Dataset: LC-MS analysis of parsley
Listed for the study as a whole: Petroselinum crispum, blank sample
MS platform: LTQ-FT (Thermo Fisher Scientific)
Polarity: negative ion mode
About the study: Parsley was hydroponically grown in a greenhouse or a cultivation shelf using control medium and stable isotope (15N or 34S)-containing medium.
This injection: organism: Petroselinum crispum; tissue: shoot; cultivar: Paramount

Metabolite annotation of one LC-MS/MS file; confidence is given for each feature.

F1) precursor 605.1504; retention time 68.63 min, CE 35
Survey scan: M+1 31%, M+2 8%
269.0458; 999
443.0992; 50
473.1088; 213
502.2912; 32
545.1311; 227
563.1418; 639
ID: Composition C28H29O15-; not identified further. (p = 1.00).
Assigned peaks: 563.1418 C26H27O14- (C2H2O lost); 545.1311 C26H25O13- (C2H4O2 lost); 473.1088 C23H21O11-; 443.0992 C22H19O10-; 269.0458 C15H9O5-

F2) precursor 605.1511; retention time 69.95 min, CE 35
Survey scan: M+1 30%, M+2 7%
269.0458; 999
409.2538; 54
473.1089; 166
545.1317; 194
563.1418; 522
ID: Composition C28H29O15-; not identified further. (p = 1.00).
Assigned peaks: 563.1418 C26H27O14- (C2H2O lost); 545.1317 C26H25O13- (C2H4O2 lost); 473.1089 C23H21O11-; 269.0458 C15H9O5-

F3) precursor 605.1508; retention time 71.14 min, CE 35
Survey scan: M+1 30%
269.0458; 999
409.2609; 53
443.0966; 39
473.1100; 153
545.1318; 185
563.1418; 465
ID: Composition C28H29O15-; not identified further. (p = 1.00).
Assigned peaks: 563.1418 C26H27O14- (C2H2O lost); 545.1318 C26H25O13- (C2H4O2 lost); 473.1100 C23H21O11-; 269.0458 C15H9O5-

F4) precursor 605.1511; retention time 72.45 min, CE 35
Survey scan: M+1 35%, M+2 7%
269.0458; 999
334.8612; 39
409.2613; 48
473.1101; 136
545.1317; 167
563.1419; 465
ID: Composition C28H29O15-; not identified further. (p = 1.00).
Assigned peaks: 563.1419 C26H27O14- (C2H2O lost); 545.1317 C26H25O13- (C2H4O2 lost); 473.1101 C23H21O11-; 269.0458 C15H9O5-

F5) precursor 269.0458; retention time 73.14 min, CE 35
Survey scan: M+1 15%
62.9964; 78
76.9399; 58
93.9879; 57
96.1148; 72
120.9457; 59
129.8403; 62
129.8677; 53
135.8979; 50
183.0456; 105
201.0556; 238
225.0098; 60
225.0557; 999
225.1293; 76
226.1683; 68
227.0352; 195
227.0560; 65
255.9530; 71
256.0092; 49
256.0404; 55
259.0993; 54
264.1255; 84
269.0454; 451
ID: Composition C15H9O5-; not identified further. (p = 0.98).
Assigned peaks: 269.0454 C15H9O5- precursor; 227.0352 C13H7O4- (C2H2O lost); 225.0557 C14H9O3- (CO2 lost); 183.0456 C12H7O2- (C3H2O3 lost)

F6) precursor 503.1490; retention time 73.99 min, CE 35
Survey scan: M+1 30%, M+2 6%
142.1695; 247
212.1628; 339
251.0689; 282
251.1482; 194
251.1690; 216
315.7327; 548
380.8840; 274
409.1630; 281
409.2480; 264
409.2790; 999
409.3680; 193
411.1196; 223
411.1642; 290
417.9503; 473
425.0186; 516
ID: No annotation.

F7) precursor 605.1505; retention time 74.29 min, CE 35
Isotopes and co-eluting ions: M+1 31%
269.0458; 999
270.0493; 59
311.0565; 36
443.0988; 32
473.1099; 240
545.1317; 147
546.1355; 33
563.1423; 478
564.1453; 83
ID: Composition C28H29O15-; not identified further. (p = 1.00).
Assigned peaks: 563.1423 C26H27O14- (C2H2O lost); 545.1317 C26H25O13- (C2H4O2 lost); 473.1099 C23H21O11-; 269.0458 C15H9O5-

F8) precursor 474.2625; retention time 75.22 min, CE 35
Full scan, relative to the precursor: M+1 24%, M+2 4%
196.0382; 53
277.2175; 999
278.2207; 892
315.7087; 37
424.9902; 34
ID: Level 3: LPE 18:3 | C23H42NO7P | [M-H]-.
Assigned peaks: 277.2175 C18H29O2-; 196.0382 C5H11NO5P-

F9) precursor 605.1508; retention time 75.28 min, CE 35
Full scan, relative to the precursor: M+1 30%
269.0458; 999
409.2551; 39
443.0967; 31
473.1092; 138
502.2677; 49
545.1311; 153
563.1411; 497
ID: Composition C28H29O15-; not identified further. (p = 1.00).
Assigned peaks: 563.1411 C26H27O14- (C2H2O lost); 545.1311 C26H25O13- (C2H4O2 lost); 473.1092 C23H21O11-; 269.0458 C15H9O5-

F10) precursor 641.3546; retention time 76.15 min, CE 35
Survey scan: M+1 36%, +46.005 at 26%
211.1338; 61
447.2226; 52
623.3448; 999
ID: Best formula C33H54O12 as [M-H]-; not identified further.
Assigned peaks: 623.3448 C33H51O11- (H2O lost); 447.2226 C21H35O10-; 211.1338 C12H19O3-

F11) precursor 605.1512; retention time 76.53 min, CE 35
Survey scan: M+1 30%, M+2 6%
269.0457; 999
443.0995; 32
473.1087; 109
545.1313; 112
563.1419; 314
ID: Composition C28H29O15-; not identified further. (p = 1.00).
Assigned peaks: 563.1419 C26H27O14- (C2H2O lost); 545.1313 C26H25O13- (C2H4O2 lost); 473.1087 C23H21O11-; 269.0457 C15H9O5-

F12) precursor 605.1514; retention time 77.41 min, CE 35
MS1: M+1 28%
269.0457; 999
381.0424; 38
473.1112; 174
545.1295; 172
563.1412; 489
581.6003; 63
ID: Composition C28H29O15-; not identified further. (p = 1.00).
Assigned peaks: 563.1412 C26H27O14- (C2H2O lost); 545.1295 C26H25O13- (C2H4O2 lost); 269.0457 C15H9O5-

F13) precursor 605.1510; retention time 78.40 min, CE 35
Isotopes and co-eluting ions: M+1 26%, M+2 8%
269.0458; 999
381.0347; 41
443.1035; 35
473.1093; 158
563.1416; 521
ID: Likely formula C28H30O15 ([M-H]-, ion C28H29O15-). (p = 0.95).
Candidates for C28H30O15 [M-H]-, with the chance of each: 6''-Acetylapiin, CC(=O)OCC1OC(Oc2cc(O)c3c(=O)cc(-c4ccc(O)cc4)oc3c2)C(OC2OCC(O)(CO)C2O)C(O)C1O: 0.15; none of these: 0.85
Assigned peaks: 563.1416 C26H27O14- (C2H2O lost); 473.1093 C23H21O11-; 269.0458 C15H9O5-

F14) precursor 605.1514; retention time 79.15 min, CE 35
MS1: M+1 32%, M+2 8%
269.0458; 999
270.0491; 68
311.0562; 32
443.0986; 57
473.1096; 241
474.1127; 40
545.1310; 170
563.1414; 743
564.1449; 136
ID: Composition C28H29O15-; not identified further. (p = 1.00).
Assigned peaks: 563.1414 C26H27O14- (C2H2O lost); 545.1310 C26H25O13- (C2H4O2 lost); 473.1096 C23H21O11-; 443.0986 C22H19O10-; 269.0458 C15H9O5-

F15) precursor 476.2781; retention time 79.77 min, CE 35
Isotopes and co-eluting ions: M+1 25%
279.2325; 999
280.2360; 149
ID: Likely formula C23H44NO7P ([M-H]-, ion C23H43NO7P-). Likely class: Glycerophospholipids. (p = 0.99).
Assigned peaks: 279.2325 C18H31O2-

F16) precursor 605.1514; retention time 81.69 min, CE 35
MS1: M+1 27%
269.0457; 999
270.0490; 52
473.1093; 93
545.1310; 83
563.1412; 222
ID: Likely formula C28H30O15 ([M-H]-, ion C28H29O15-). (p = 0.99).
Candidates for C28H30O15 [M-H]-, with the chance of each: 6''-Acetylapiin, CC(=O)OCC1OC(Oc2cc(O)c3c(=O)cc(-c4ccc(O)cc4)oc3c2)C(OC2OCC(O)(CO)C2O)C(O)C1O: 0.15; none of these: 0.85
Assigned peaks: 563.1412 C26H27O14- (C2H2O lost); 545.1310 C26H25O13- (C2H4O2 lost); 473.1093 C23H21O11-; 269.0457 C15H9O5-

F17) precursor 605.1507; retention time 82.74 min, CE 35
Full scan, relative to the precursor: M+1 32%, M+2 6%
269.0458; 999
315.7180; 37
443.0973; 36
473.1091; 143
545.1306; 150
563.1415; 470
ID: Composition C28H29O15-; not identified further. (p = 1.00).
Assigned peaks: 563.1415 C26H27O14- (C2H2O lost); 545.1306 C26H25O13- (C2H4O2 lost); 473.1091 C23H21O11-; 269.0458 C15H9O5-

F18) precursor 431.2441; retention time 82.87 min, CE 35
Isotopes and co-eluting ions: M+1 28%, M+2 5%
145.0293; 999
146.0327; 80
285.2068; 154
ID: Likely formula C25H36O6 ([M-H]-, ion C25H35O6-). (p = 0.99).
Assigned peaks: 285.2068 C16H29O4-; 145.0293 C9H5O2-

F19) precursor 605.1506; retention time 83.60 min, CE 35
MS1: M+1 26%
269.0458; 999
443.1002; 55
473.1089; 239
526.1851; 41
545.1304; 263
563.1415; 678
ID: Composition C28H29O15-; not identified further. (p = 1.00).
Assigned peaks: 563.1415 C26H27O14- (C2H2O lost); 545.1304 C26H25O13- (C2H4O2 lost); 473.1089 C23H21O11-; 443.1002 C22H19O10-; 269.0458 C15H9O5-

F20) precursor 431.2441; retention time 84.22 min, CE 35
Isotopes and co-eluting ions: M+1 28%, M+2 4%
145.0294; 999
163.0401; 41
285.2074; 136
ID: Likely formula C25H36O6 ([M-H]-, ion C25H35O6-). (p = 0.99).
Assigned peaks: 285.2074 C16H29O4-; 163.0401 C9H7O3-; 145.0294 C9H5O2-

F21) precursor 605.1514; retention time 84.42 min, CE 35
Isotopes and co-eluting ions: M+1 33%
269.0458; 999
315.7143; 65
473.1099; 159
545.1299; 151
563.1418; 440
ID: Composition C28H29O15-; not identified further. (p = 1.00).
Assigned peaks: 563.1418 C26H27O14- (C2H2O lost); 545.1299 C26H25O13- (C2H4O2 lost); 473.1099 C23H21O11-; 269.0458 C15H9O5-

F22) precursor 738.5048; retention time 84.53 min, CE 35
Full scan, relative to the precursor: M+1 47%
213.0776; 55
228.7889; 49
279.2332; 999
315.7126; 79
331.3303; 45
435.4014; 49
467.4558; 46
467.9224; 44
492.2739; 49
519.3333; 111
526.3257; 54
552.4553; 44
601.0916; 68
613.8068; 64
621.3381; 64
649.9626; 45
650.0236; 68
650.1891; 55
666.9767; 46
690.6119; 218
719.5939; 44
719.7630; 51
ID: No confident match or formula.

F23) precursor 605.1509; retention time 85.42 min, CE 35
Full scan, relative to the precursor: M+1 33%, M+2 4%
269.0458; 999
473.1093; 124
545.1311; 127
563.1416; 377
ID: Composition C28H29O15-; not identified further. (p = 1.00).
Assigned peaks: 563.1416 C26H27O14- (C2H2O lost); 545.1311 C26H25O13- (C2H4O2 lost); 473.1093 C23H21O11-; 269.0458 C15H9O5-

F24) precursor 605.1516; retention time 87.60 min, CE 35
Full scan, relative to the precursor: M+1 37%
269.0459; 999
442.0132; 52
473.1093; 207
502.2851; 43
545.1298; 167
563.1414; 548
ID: Composition C28H29O15-; not identified further. (p = 1.00).
Assigned peaks: 563.1414 C26H27O14- (C2H2O lost); 545.1298 C26H25O13- (C2H4O2 lost); 473.1093 C23H21O11-; 269.0459 C15H9O5-

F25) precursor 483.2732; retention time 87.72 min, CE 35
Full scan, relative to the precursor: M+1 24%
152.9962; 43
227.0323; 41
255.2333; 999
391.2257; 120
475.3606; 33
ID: Level 3: LPG 16:0 | C22H45O9P | [M-H]-. Branching and the place of the chain on the backbone are not determined.
Assigned peaks: 391.2257 C19H36O6P- (C3H8O3 lost); 255.2333 C16H31O2-; 227.0323 C6H12O7P-; 152.9962 C3H6O5P-
